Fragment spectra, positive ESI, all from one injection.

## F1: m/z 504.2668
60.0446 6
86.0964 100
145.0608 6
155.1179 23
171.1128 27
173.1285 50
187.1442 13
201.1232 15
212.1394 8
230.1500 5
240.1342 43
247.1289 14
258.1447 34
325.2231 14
Likely formula C21H37N5O9 ([M+H]+, ion C21H38N5O9+). Class: Polypeptides. Observed at 2.7 min.
Peak formulas, by exact mass: 60.0446 = C2H6NO+; 86.0964 = C5H12N+; 145.0608 = C5H9N2O3+; 155.1179 = C8H15N2O+; 171.1128 = C8H15N2O2+; 173.1285 = C8H17N2O2+; 187.1442 = C9H19N2O2+; 201.1232 = C9H17N2O3+; 212.1394 = C10H18N3O2+; 230.1500 = C10H20N3O3+; 240.1342 = C11H18N3O3+; 247.1289 = C10H19N2O5+; 258.1447 = C11H20N3O4+; 325.2231 = C16H29N4O3+

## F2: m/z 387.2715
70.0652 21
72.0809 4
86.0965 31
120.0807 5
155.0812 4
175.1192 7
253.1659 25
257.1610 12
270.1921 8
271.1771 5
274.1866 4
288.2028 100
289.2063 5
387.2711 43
Likely formula C17H34N6O4 ([M+H]+, ion C17H35N6O4+). Observed at 2.6 min.
Peak formulas, by exact mass: 70.0652 = C4H8N+; 86.0965 = C5H12N+; 120.0807 = C8H10N+; 175.1192 = C6H15N4O2+; 253.1659 = C12H21N4O2+; 257.1610 = C11H21N4O3+; 270.1921 = C12H24N5O2+; 271.1771 = C12H23N4O3+; 288.2028 = C12H26N5O3+ (loss of C5H9NO); 387.2711 = C17H35N6O4+ precursor

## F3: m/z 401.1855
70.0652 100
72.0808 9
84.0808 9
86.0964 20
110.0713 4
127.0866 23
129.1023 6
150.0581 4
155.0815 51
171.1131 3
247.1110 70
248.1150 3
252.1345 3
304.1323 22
Likely formula C17H28N4O5S ([M+H]+, ion C17H29N4O5S+). Class: Polypeptides. Observed at 2.6 min.
Possible structures for C17H28N4O5S [M+H]+ (probability): 0.20 CSCCC(NC(=O)C1CCCN1C(=O)CNC(=O)C1CCCN1)C(=O)O (in silico); 0.80 none of these
Peak formulas, by exact mass: 70.0652 = C4H8N+; 72.0808 = C4H10N+; 84.0808 = C5H10N+; 86.0964 = C5H12N+; 127.0866 = C6H11N2O+; 129.1023 = C6H13N2O+; 155.0815 = C7H11N2O2+; 247.1110 = C10H19N2O3S+; 304.1323 = C12H22N3O4S+ (loss of C5H7NO)

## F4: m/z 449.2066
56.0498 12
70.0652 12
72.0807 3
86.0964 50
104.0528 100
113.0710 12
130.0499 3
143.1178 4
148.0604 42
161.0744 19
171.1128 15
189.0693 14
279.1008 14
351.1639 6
Likely formula C18H32N4O7S ([M+H]+, ion C18H33N4O7S+). Class: Polypeptides. Observed at 2.7 min.
Peak formulas, by exact mass: 56.0498 = C3H6N+; 70.0652 = C4H8N+; 86.0964 = C5H12N+; 104.0528 = C4H10NS+; 113.0710 = C5H9N2O+; 143.1178 = C7H15N2O+; 148.0604 = C5H10NO4+; 161.0744 = C6H13N2OS+; 171.1128 = C8H15N2O2+; 279.1008 = C10H19N2O5S+

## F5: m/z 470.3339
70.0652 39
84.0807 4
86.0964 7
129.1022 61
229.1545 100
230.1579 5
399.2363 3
Likely formula C23H43N5O5 ([M+H]+, ion C23H44N5O5+). Observed at 2.7 min.
Peak formulas, by exact mass: 70.0652 = C4H8N+; 84.0807 = C5H10N+; 86.0964 = C5H12N+; 129.1022 = C6H13N2O+; 229.1545 = C11H21N2O3+

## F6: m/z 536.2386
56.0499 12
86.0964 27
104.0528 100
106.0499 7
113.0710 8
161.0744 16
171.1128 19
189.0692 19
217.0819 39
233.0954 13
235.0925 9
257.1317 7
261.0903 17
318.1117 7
Likely formula C21H37N5O9S ([M+H]+, ion C21H38N5O9S+). Observed at 2.7 min.
Peak formulas, by exact mass: 56.0499 = C3H6N+; 86.0964 = C5H12N+; 104.0528 = C4H10NS+; 106.0499 = C3H8NO3+; 113.0710 = C5H9N2O+; 161.0744 = C6H13N2OS+; 171.1128 = C8H15N2O2+; 217.0819 = C8H13N2O5+; 235.0925 = C8H15N2O6+; 318.1117 = C12H20N3O5S+

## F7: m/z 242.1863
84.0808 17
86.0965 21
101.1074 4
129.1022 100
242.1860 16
The ion is C12H24N3O2+. Observed at 2.7 min.
Possible structures (probability): 0.09 isoleucyl-lysine, CCC(C)C(N)C(=O)NC(CCCCN)C(=O)O as [M+H-H2O]+; 0.08 3-(4-aminobutyl)-6-(2-methylpropyl)piperazine-2,5-dione, CC(C)CC1NC(=O)C(CCCCN)NC1=O as [M+H]+; 0.83 none of these
Peak formulas, by exact mass: 84.0808 = C5H10N+; 86.0965 = C5H12N+; 129.1022 = C6H13N2O+; 242.1860 = C12H24N3O2+ precursor

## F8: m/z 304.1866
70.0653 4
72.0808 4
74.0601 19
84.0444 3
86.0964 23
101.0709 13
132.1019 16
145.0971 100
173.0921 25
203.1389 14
Likely formula C13H25N3O5 ([M+H]+, ion C13H26N3O5+). Observed at 2.6 min.
Possible structures for C13H25N3O5 [M+H]+ (probability): 0.10 Thr-Ala-Leu, CC(C)CC(NC(=O)C(C)NC(=O)C(N)C(C)O)C(=O)O; 0.10 Thr-Ala-Ile, CCC(C)C(NC(=O)C(C)NC(=O)C(N)C(C)O)C(=O)O; 0.80 none of these
Peak formulas, by exact mass: 74.0601 = C3H8NO+; 86.0964 = C5H12N+; 101.0709 = C4H9N2O+; 132.1019 = C6H14NO2+; 145.0971 = C6H13N2O2+; 173.0921 = C7H13N2O3+; 203.1389 = C9H19N2O3+

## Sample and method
Source given for the study: Mammalia
Acquired on: Q Exactive
Method: LC-MS/MS, Q Exactive, DDA
Material: in vitro digested food
Extract: 50% methanol
Dataset: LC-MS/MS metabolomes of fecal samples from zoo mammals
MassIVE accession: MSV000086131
